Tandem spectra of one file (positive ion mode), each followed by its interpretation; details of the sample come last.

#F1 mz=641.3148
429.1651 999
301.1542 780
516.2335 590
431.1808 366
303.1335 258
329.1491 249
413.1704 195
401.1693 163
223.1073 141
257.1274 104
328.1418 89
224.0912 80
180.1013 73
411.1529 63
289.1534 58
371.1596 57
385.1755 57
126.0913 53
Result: Unassigned. RT 5.2 min.

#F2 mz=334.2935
334.2945 999 precursor
242.2474 275 C15H32NO+ (C3H8O3 lost)
286.2736 101 C17H36NO2+ (CH4O2 lost)
166.1072 59 C6H16NO4+ (C12H24 lost)
86.0600 43 C4H8NO+
58.0654 31 C3H8N+
316.2839 26 C18H38NO3+ (H2O lost)
74.0600 24 C3H8NO+
88.0756 23 C4H10NO+
104.0705 22 C4H10NO2+
162.1122 16 C7H16NO3+ (C11H24O lost)
118.0862 10
254.2477 10
132.1018 10
Result: Composition C18H40NO4+; not identified further. Likely class: Organonitrogen compounds. RT 5.4 min.

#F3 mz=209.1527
149.1324 999 C11H17+ (C2H4O2 lost)
84.9596 553
95.0854 394 C7H11+ (C6H10O2 lost)
191.1428 377 C13H19O+ (H2O lost)
209.1531 357 precursor
107.0855 325 C8H11+ (C5H10O2 lost)
163.1479 272 C12H19+ (CH2O2 lost)
135.1167 230 C10H15+ (C3H6O2 lost)
135.0231 202
93.0698 193 C7H9+ (C6H12O2 lost)
109.1011 177 C8H13+ (C5H8O2 lost)
121.1010 175 C9H13+ (C4H8O2 lost)
125.9861 170
81.0699 166 C6H9+ (C7H12O2 lost)
143.9967 159
173.0389 107
173.1324 101 C13H17+ (2 H2O lost)
147.1166 93 C11H15+ (C2H6O2 lost)
Result: Composition C13H21O2+; not identified further. RT 5.3 min.

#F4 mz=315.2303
297.2208 999 C21H29O+ (H2O lost)
315.2312 614 precursor
189.1271 327 C13H17O+ (C8H14O lost)
271.2053 275 C19H27O+ (C2H4O lost)
215.1429 212 C15H19O+ (C6H12O lost)
175.1116 210 C12H15O+ (C9H16O lost)
85.0647 165 C5H9O+
279.2103 159 C21H27+ (2 H2O lost)
253.1947 143 C19H25+ (C2H6O2 lost)
193.1221 97 C12H17O2+ (C9H14 lost)
147.1167 94 C11H15+ (C10H16O2 lost)
241.1582 89 C17H21O+ (C4H10O lost)
227.1426 80 C16H19O+ (C5H12O lost)
95.0854 73 C7H11+
107.0854 62 C8H11+
149.1324 62 C11H17+ (C10H14O2 lost)
269.2259 57 C20H29+ (CH2O2 lost)
109.1010 54 C8H13+
Result: Composition C21H31O2+; not identified further. Likely class: Steroids and steroid derivatives. RT 5.3 min.

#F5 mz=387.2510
369.2416 999 C24H33O3+ (H2O lost)
175.1117 282 C12H15O+
387.2521 248 precursor
351.2315 169 C24H31O2+ (2 H2O lost)
227.1425 76 C16H19O+ (C8H16O3 lost)
181.1219 75
301.1788 67
341.2465 64 C23H33O2+ (CH2O2 lost)
81.0687 61
95.0843 59
147.1167 59 C11H15+
303.1942 58
333.2206 58 C24H29O+ (3 H2O lost)
173.0963 56 C12H13O+
157.1011 50
145.1008 50 C11H13+
315.1930 42
187.1119 39 C13H15O+
Result: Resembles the [M+H-H2O]+ spectrum of 12-Ketolithocholic acid (CC(CCC(=O)O)C1CCC2C3CCC4CC(O)CCC4(C)C3CC(=O)C12C, m/z 373.2737); the precursor differs by +O -H2. That gives C24H35O4+. The formula is firmer than the structure. RT 5.4 min.

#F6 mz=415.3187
397.3098 999 C27H41O2+ (H2O lost)
109.1012 863 C8H13+
283.2411 782 C21H31+ (C6H12O3 lost)
159.1170 586 C12H15+
95.0855 521 C7H11+
147.1168 511 C11H15+
415.3194 509 precursor
121.1011 498 C9H13+
135.1167 491 C10H15+
81.0699 489 C6H9+
379.3003 482 C27H39O+ (2 H2O lost)
107.0855 482 C8H11+
161.1326 477 C12H17+
253.1948 440 C19H25+ (C8H18O3 lost)
213.1634 426 C16H21+
141.0909 416 C8H13O2+
199.1481 397 C15H19+
175.1479 374 C13H19+
Result: Composition C27H43O3+; not identified further. RT 5.2 min.

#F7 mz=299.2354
299.2365 999 precursor
281.2260 747 C21H29+ (H2O lost)
173.1325 358 C13H17+ (C8H14O lost)
187.1479 223 C14H19+ (C7H12O lost)
107.0855 181 C8H11+ (C13H20O lost)
185.1323 179 C14H17+ (C7H14O lost)
95.0855 155 C7H11+
255.2101 154 C19H27+ (C2H4O lost)
199.1479 152 C15H19+ (C6H12O lost)
159.1169 145 C12H15+ (C9H16O lost)
225.1638 139 C17H21+ (C4H10O lost)
81.0699 139 C6H9+
147.1168 131 C11H15+ (C10H16O lost)
109.1012 118 C8H13+ (C13H18O lost)
161.1322 116 C12H17+ (C9H14O lost)
171.1167 112 C13H15+ (C8H16O lost)
175.1481 112 C13H19+ (C8H12O lost)
121.1011 111 C9H13+ (C12H18O lost)
Result: Composition C21H31O+; not identified further. RT 5.1 min.

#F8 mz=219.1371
219.1379 999 precursor
191.1428 705 C13H19O+ (CO lost)
173.1325 363 C13H17+ (CH2O2 lost)
123.0803 265 C8H11O+ (C6H8O lost)
159.1167 235 C12H15+ (C2H4O2 lost)
155.0294 233
149.0120 217
201.1273 179 C14H17O+ (H2O lost)
177.0069 155
145.1012 154 C11H13+ (C3H6O2 lost)
107.0856 115 C8H11+ (C6H8O2 lost)
195.0714 113
93.0698 112 C7H9+ (C7H10O2 lost)
163.1484 107 C12H19+ (C2O2 lost)
177.1267 104 C12H17O+ (C2H2O lost)
135.1167 98 C10H15+ (C4H4O2 lost)
149.0965 97 C10H13O+ (C4H6O lost)
81.0004 95
Result: Composition C14H19O2+; not identified further. RT 5.3 min.

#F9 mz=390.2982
327.2676 999 C23H35O+ (CH5NO2 lost)
355.2625 990 C24H35O2+ (H2O + NH3 lost)
309.2570 694 C23H33+ (CH7NO3 lost)
337.2520 641 C24H33O+ (2 H2O + NH3 lost)
215.1793 290 C16H23+ (C8H17NO3 lost)
373.2733 285 C24H37O3+ (NH3 lost)
161.1324 267 C12H17+
319.2413 246 C24H31+ (H9NO3 lost)
147.1167 226 C11H15+
259.1691 134 C17H23O2+ (C7H17NO lost)
199.1478 131 C15H19+ (C9H21NO3 lost)
121.1009 127 C9H13+
255.1748 123
201.1637 118 C15H21+ (C9H19NO3 lost)
149.1325 113 C11H17+
145.1009 110 C11H13+
245.1532 103 C16H21O2+ (C8H19NO lost)
133.1009 101 C10H13+
Result: Composition C24H40NO3+; not identified further. Likely class: Steroids and steroid derivatives. RT 5.2 min.

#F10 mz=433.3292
379.2986 999 C27H39O+ (3 H2O lost)
397.3099 768 C27H41O2+ (2 H2O lost)
215.1796 695 C16H23+
109.1011 596 C8H13+
95.0853 591 C7H11+
107.0853 518 C8H11+
357.2787 492 C24H37O2+ (C3H8O2 lost)
147.1168 452 C11H15+
255.2100 435 C19H27+ (C8H18O4 lost)
81.0699 426 C6H9+
415.3206 422 C27H43O3+ (H2O lost)
161.1324 415 C12H17+
121.1011 403 C9H13+
159.1165 387 C12H15+
213.1637 383 C16H21+
374.3044 359
339.2665 346
273.2209 337 C19H29O+ (C8H16O3 lost)
Result: Composition C27H45O4+; not identified further. RT 5.0 min.

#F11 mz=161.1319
161.1324 999 precursor
119.0855 367 C9H11+ (C3H6 lost)
133.1011 264 C10H13+ (C2H4 lost)
105.0698 217 C8H9+ (C4H8 lost)
138.0339 87
91.0542 45 C7H7+ (C5H10 lost)
81.0698 32 C6H9+ (C6H8 lost)
133.0346 31
69.0699 27 C5H9+ (C7H8 lost)
93.0699 23 C7H9+ (C5H8 lost)
121.0945 22
133.0645 19
72.0807 19
119.9569 16
Result: Composition C12H17+; not identified further. RT 5.1 min.

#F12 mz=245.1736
163.1479 999 C12H19+ (CH6O4 lost)
198.2215 604
95.0856 526 C7H11+ (C6H14O4 lost)
81.0698 425 C6H9+ (C7H16O4 lost)
109.1011 354 C8H13+ (C5H12O4 lost)
209.1525 316 C13H21O2+ (2 H2O lost)
75.0264 301
149.1322 291 C11H17+ (C2H8O4 lost)
107.0854 267 C8H11+ (C5H14O4 lost)
135.1167 244 C10H15+ (C3H10O4 lost)
69.0699 226 C5H9+ (C8H16O4 lost)
191.1426 226 C13H19O+ (3 H2O lost)
93.0699 213 C7H9+ (C6H16O4 lost)
173.1321 202 C13H17+ (H8O4 lost)
57.0703 201 C4H9+ (C9H16O4 lost)
181.1588 188 C12H21O+ (CH2O2 + H2O lost)
203.0602 187
83.0855 184 C6H11+ (C7H14O4 lost)
Result: Ion C13H25O4+, likely [M+H]+ of C13H24O4; structure open. RT 5.4 min.

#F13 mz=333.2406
271.2052 999 C19H27O+ (C2H6O2 lost)
297.2208 603 C21H29O+ (2 H2O lost)
315.2312 562 C21H31O2+ (H2O lost)
253.1947 446 C19H25+ (C2H8O3 lost)
333.2412 345 precursor
149.1324 248 C11H17+ (C10H16O3 lost)
189.1274 214 C13H17O+ (C8H16O2 lost)
161.0960 154 C11H13O+ (C10H20O2 lost)
85.0648 139 C5H9O+
279.2100 139 C21H27+ (3 H2O lost)
175.1117 133 C12H15O+ (C9H18O2 lost)
215.1429 116 C15H19O+ (C6H14O2 lost)
107.0854 108 C8H11+
95.0854 102 C7H11+
167.1071 74 C10H15O2+ (C11H18O lost)
81.0699 74 C6H9+
121.1009 73 C9H13+
109.1013 71 C8H13+
Result: Ion C21H33O3+, likely [M+H]+ of C21H32O3; structure open. RT 5.3 min.
Chance of each structure: Alfaxalone, CC(=O)C1CCC2C3CCC4CC(O)CCC4(C)C3C(=O)CC12C as [M+H]+: 0.13 | Pregnanetriolone, CC(O)C1(O)CCC2C3CCC4CC(O)CCC4(C)C3C(=O)CC21C as [M+H-H2O]+: 0.13 | CC1OC2C(=O)C3C(CCC4CC(O)CCC43C)C3CCC1C23C as [M+H]+: 0.09 | CC(=O)C1CCC2C3CCC4CCC(O)CC4(C)C3C(=O)CC12C as [M+H]+: 0.04 | none of these: 0.61

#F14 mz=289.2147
289.2158 999 precursor
271.2050 240 C19H27O+ (H2O lost)
149.1324 218 C11H17+ (C8H12O2 lost)
253.1947 156 C19H25+ (2 H2O lost)
135.1167 75 C10H15+ (C9H14O2 lost)
95.0855 48 C7H11+ (C12H18O2 lost)
81.0696 46 C6H9+
139.0756 43 C8H11O2+ (C11H18 lost)
121.1009 43 C9H13+ (C10H16O2 lost)
109.1015 39 C8H13+ (C11H16O2 lost)
161.0964 38 C11H13O+ (C8H16O lost)
207.1378 37 C13H19O2+ (C6H10 lost)
159.1169 36 C12H15+ (C7H14O2 lost)
243.2103 32 C18H27+ (CH2O2 lost)
107.0855 32 C8H11+ (C11H18O2 lost)
93.0699 31 C7H9+ (C12H20O2 lost)
147.1170 30 C11H15+ (C8H14O2 lost)
145.1008 29 C11H13+ (C8H16O2 lost)
Result: Composition C19H29O2+; not identified further. RT 5.1 min.
Chance of each structure for C19H28O2 [M+H]+: CC12CCCC1C1CCC3=CC(=O)C(O)CC3(C)C1CC2: 0.11 | CC12CCC3C(CCC4CCCCC43C)C1CC(=O)C2=O: 0.06 | none of these: 0.83

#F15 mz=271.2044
271.2053 999 precursor
253.1947 926 C19H25+ (H2O lost)
161.0960 394 C11H13O+ (C8H14 lost)
230.2475 185
177.1273 177 C12H17O+ (C7H10 lost)
175.1117 144 C12H15O+ (C7H12 lost)
69.0699 144 C5H9+
95.0854 115 C7H11+ (C12H16O lost)
123.0803 85 C8H11O+ (C11H16 lost)
159.1170 78 C12H15+ (C7H12O lost)
121.1010 76 C9H13+ (C10H14O lost)
171.1171 73 C13H15+ (C6H12O lost)
163.1115 72 C11H15O+ (C8H12 lost)
145.1012 68 C11H13+ (C8H14O lost)
189.1274 65 C13H17O+ (C6H10 lost)
81.0698 65 C6H9+ (C13H18O lost)
147.1165 59 C11H15+ (C8H12O lost)
149.1324 53 C11H17+ (C8H10O lost)
Result: Composition C19H27O+; not identified further. May be an in-source fragment. May be an in-source fragment of F13. RT 5.3 min.

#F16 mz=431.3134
413.3045 999 C27H41O3+ (H2O lost)
107.0855 500 C8H11+
95.0855 455 C7H11+
159.1165 432 C12H15+
161.1325 360 C12H17+
147.1168 345 C11H15+
121.1011 336 C9H13+
145.1011 300 C11H13+
213.1636 284 C16H21+
187.1479 268 C14H19+
255.2103 265 C19H27+ (C8H16O4 lost)
305.2112 228 C19H29O3+ (C8H14O lost)
199.1481 225 C15H19+
201.1636 223 C15H21+
319.2267 219 C20H31O3+ (C7H12O lost)
133.1011 218 C10H13+
109.1012 214 C8H13+
81.0699 213 C6H9+
Result: Composition C27H43O4+; not identified further. RT 5.3 min.

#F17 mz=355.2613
355.2626 999 precursor
199.1478 130 C15H19+ (C9H16O2 lost)
213.1637 117 C16H21+ (C8H14O2 lost)
337.2522 111 C24H33O+ (H2O lost)
107.0854 107 C8H11+
159.1168 102 C12H15+ (C12H20O2 lost)
145.1010 89 C11H13+
227.1791 87 C17H23+ (C7H12O2 lost)
147.1167 84 C11H15+
121.1011 82 C9H13+
105.0699 77 C8H9+
95.0854 77 C7H11+
241.1946 77 C18H25+ (C6H10O2 lost)
81.0698 76 C6H9+
161.1325 76 C12H17+ (C12H18O2 lost)
173.1325 71 C13H17+ (C11H18O2 lost)
133.1012 69 C10H13+
215.1790 64 C16H23+ (C8H12O2 lost)
Result: Level 4: C24H35O2+. RT 5.3 min.

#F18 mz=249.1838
249.1844 999 precursor
121.1010 873 C9H13+ (C7H12O2 lost)
137.0959 646 C9H13O+ (C7H12O lost)
213.1633 567 C16H21+ (2 H2O lost)
231.1740 474 C16H23O+ (H2O lost)
107.0854 438 C8H11+ (C8H14O2 lost)
95.0854 427 C7H11+ (C9H14O2 lost)
93.0698 379 C7H9+ (C9H16O2 lost)
173.1324 374 C13H17+ (C3H8O2 lost)
135.1166 313 C10H15+ (C6H10O2 lost)
119.0855 259 C9H11+ (C7H14O2 lost)
175.1478 249 C13H19+ (C3H6O2 lost)
109.1011 232 C8H13+ (C8H12O2 lost)
133.1009 213 C10H13+ (C6H12O2 lost)
191.1426 211 C13H19O+ (C3H6O lost)
81.0698 201 C6H9+ (C10H16O2 lost)
123.0803 183 C8H11O+ (C8H14O lost)
147.1167 148 C11H15+ (C5H10O2 lost)
Result: Composition C16H25O2+; not identified further. RT 5.0 min.

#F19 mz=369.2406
369.2418 999 precursor
351.2316 651 C24H31O2+ (H2O lost)
333.2205 261 C24H29O+ (2 H2O lost)
227.1429 221 C16H19O+ (C8H14O2 lost)
101.0597 201 C5H9O2+
209.1322 172 C16H17+ (C8H16O3 lost)
213.1270 170 C15H17O+ (C9H16O2 lost)
159.1169 149 C12H15+
241.1593 146 C17H21O+ (C7H12O2 lost)
107.0855 141 C8H11+
269.1901 131 C19H25O+ (C5H8O2 lost)
259.1686 128 C17H23O2+ (C7H10O lost)
185.1328 126 C14H17+ (C10H16O3 lost)
123.0803 122 C8H11O+
175.1112 117 C12H15O+ (C12H18O2 lost)
323.2360 109 C23H31O+ (CH2O2 lost)
157.1011 103 C12H13+
95.0854 103 C7H11+
Result: Composition C24H33O3+; not identified further. RT 5.1 min.

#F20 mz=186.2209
186.2215 999 precursor
57.0702 646 C4H9+ (C8H19N lost)
71.0856 439 C5H11+ (C7H17N lost)
85.1011 230 C6H13+ (C6H15N lost)
163.0179 39
Result: Composition C12H28N+; not identified further. RT 5.4 min.

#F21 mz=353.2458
353.2489 999 precursor
253.1582 772 C18H21O+ (C6H12O lost)
271.1687 726 C18H23O2+ (C6H10 lost)
235.1478 683 C18H19+ (C6H14O2 lost)
335.2367 660 C24H31O+ (H2O lost)
317.2258 490 C24H29+ (2 H2O lost)
297.1844 431 C20H25O2+ (C4H8 lost)
245.1533 324 C16H21O2+ (C8H12 lost)
285.1843 268 C19H25O2+ (C5H8 lost)
225.1633 248 C17H21+ (C7H12O2 lost)
143.0854 163 C11H11+
95.0855 152 C7H11+
227.1426 142 C16H19O+ (C8H14O lost)
83.0854 141 C6H11+
157.1010 138 C12H13+ (C12H20O2 lost)
209.1321 133 C16H17+ (C8H16O2 lost)
211.1473 119 C16H19+ (C8H14O2 lost)
145.1012 115 C11H13+
Result: Composition C24H33O2+; not identified further. RT 5.2 min.

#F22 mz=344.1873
222.1850 999 C14H24NO+ (C3H6O3S lost)
239.1460 774 C14H23OS+ (C3H7NO3 lost)
155.1430 550 C10H19O+ (C7H11NO3S lost)
240.1956 453 C14H26NO2+ (C3H4O2S lost)
344.1883 429 precursor
223.1689 297 C14H23O2+ (C3H7NO2S lost)
81.0698 245 C6H9+
95.0854 210 C7H11+
258.1520 172 C13H24NO2S+ (C4H6O2 lost)
280.1733 156 C16H26NOS+ (CH2O2 + H2O lost)
71.0856 149 C5H11+
88.0393 145 C3H6NO2+
139.0210 141 C7H7OS+
57.0702 112 C4H9+
298.1827 105 C16H28NO2S+ (CH2O2 lost)
67.0543 85 C5H7+
308.1671 81 C17H26NO2S+ (2 H2O lost)
137.1326 75 C10H17+
Result: Ion C17H30NO4S+, likely [M+H]+ of C17H29NO4S; structure open. RT 5.2 min.

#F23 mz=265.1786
167.0702 999 C9H11O3+ (C7H14 lost)
265.1794 206 precursor
139.0752 179 C8H11O2+ (C8H14O lost)
111.0803 89 C7H11O+ (C9H14O2 lost)
201.0719 87
169.0860 65 C9H13O3+ (C7H12 lost)
247.1693 58 C16H23O2+ (H2O lost)
219.1739 58 C15H23O+ (CH2O2 lost)
95.0856 57 C7H11+ (C9H14O3 lost)
69.0699 53 C5H9+ (C11H16O3 lost)
81.0700 49 C6H9+ (C10H16O3 lost)
121.1011 48 C9H13+ (C7H12O3 lost)
181.0121 44
93.0698 43 C7H9+ (C9H16O3 lost)
109.1013 43 C8H13+ (C8H12O3 lost)
107.0856 41 C8H11+ (C8H14O3 lost)
149.0595 37
135.1168 36
Result: Composition C16H25O3+; not identified further. RT 5.1 min.

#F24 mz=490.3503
430.3310 999 C27H44NO3+ (C2H4O2 lost)
273.2208 330 C19H29O+
383.2937 307 C26H39O2+ (C3H9NO3 lost)
412.3199 274 C27H42NO2+ (C2H6O3 lost)
490.3560 212 precursor
255.2103 142 C19H27+
472.3437 118
70.0652 81 C4H8N+
165.0906 38
401.3039 36
Result: Ion C29H48NO5+, likely [M+H]+ of C29H47NO5; structure open. RT 5.1 min.
Chance of each structure for C29H47NO5 [M+H]+: CC(=O)OC1CC(CO)CNC12OC1CC3C4CCC5CC(O)CCC5(C)C4CCC3(C)C1C2C (in silico): 0.17 | none of these: 0.83

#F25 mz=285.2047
121.1011 999 C9H13+ (C7H16O4 lost)
95.0854 861 C7H11+ (C9H18O4 lost)
213.1634 787 C16H21+ (H8O4 lost)
173.1324 728 C13H17+ (C3H12O4 lost)
231.1739 676 C16H23O+ (3 H2O lost)
249.1845 672 C16H25O2+ (2 H2O lost)
137.0960 632 C9H13O+ (C7H16O3 lost)
109.1011 624 C8H13+ (C8H16O4 lost)
139.1116 608 C9H15O+ (C7H14O3 lost)
113.0597 475 C6H9O2+ (C10H20O2 lost)
119.0856 397 C9H11+ (C7H18O4 lost)
175.1480 383 C13H19+ (C3H10O4 lost)
203.1792 381 C15H23+ (CH6O4 lost)
107.0854 376 C8H11+ (C8H18O4 lost)
155.1064 360 C9H15O2+ (C7H14O2 lost)
81.0698 349 C6H9+
135.1166 332 C10H15+ (C6H14O4 lost)
191.1427 330 C13H19O+ (C3H10O3 lost)
Result: Composition C16H29O4+; not identified further. RT 5.0 min.

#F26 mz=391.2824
355.2628 999 C24H35O2+ (2 H2O lost)
327.2678 972 C23H35O+ (CH2O2 + H2O lost)
273.2210 809 C19H29O+ (C5H10O3 lost)
149.0233 781 C8H5O3+
215.1792 668 C16H23+ (C8H16O4 lost)
255.2103 507 C19H27+ (C5H12O4 lost)
328.2709 495
147.1168 462 C11H15+
373.2744 426 C24H37O3+ (H2O lost)
313.2516 417 C22H33O+ (C2H6O3 lost)
161.1324 351 C12H17+
331.2631 348 C22H35O2+ (C2H4O2 lost)
107.0855 347 C8H11+
121.1009 342 C9H13+
309.2569 339 C23H33+ (CH6O4 lost)
135.1167 292 C10H15+
201.1642 276 C15H21+ (C9H18O4 lost)
261.1851 269 C17H25O2+ (C7H14O2 lost)
Result: Ion C24H39O4+, likely [M+H]+ of C24H38O4; structure open. RT 5.0 min.

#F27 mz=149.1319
149.1324 999 precursor
93.0698 304 C7H9+ (C4H8 lost)
107.0854 280 C8H11+ (C3H6 lost)
81.0698 238 C6H9+ (C5H8 lost)
121.1010 155 C9H13+ (C2H4 lost)
79.0542 102 C6H7+ (C5H10 lost)
67.0543 76 C5H7+ (C6H10 lost)
69.0700 46 C5H9+ (C6H8 lost)
95.0853 30 C7H11+ (C4H6 lost)
83.0855 24 C6H11+ (C5H6 lost)
84.0149 21
55.0545 16 C4H7+ (C7H10 lost)
91.0542 14 C7H7+ (C4H10 lost)
57.0337 12
93.0200 11
75.0439 11
Result: Composition C11H17+; not identified further. May be an in-source fragment. RT 5.0 min.

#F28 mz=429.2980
111.0440 999 C6H7O2+
281.2260 685 C21H29+ (C6H12O4 lost)
393.2782 624 C27H37O2+ (2 H2O lost)
411.2904 574 C27H39O3+ (H2O lost)
139.0754 497 C8H11O2+
299.2363 456 C21H31O+ (C6H10O3 lost)
283.2417 437 C21H31+ (C6H10O4 lost)
159.1164 345 C12H15+
109.1011 341 C8H13+
301.2507 310
215.1797 292 C16H23+
161.1326 265 C12H17+
95.0491 264 C6H7O+
145.1013 257 C11H13+
95.0854 254 C7H11+
135.1170 253 C10H15+
121.1013 242 C9H13+
255.2106 238 C19H27+ (C8H14O4 lost)
Result: Composition C27H41O4+; not identified further. RT 5.3 min.

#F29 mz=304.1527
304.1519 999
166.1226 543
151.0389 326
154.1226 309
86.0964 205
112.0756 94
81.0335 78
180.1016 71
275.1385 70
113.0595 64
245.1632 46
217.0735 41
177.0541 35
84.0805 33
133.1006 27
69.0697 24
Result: Unknown. RT 5.2 min.

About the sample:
Species: Felis chaus
Mass spectrometer: Q Exactive
Study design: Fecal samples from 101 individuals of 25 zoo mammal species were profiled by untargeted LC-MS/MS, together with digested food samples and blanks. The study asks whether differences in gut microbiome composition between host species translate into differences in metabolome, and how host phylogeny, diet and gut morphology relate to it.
This injection: material: feces; extract: 50% methanol; method: LC-MS/MS, Q Exactive, DDA
Project: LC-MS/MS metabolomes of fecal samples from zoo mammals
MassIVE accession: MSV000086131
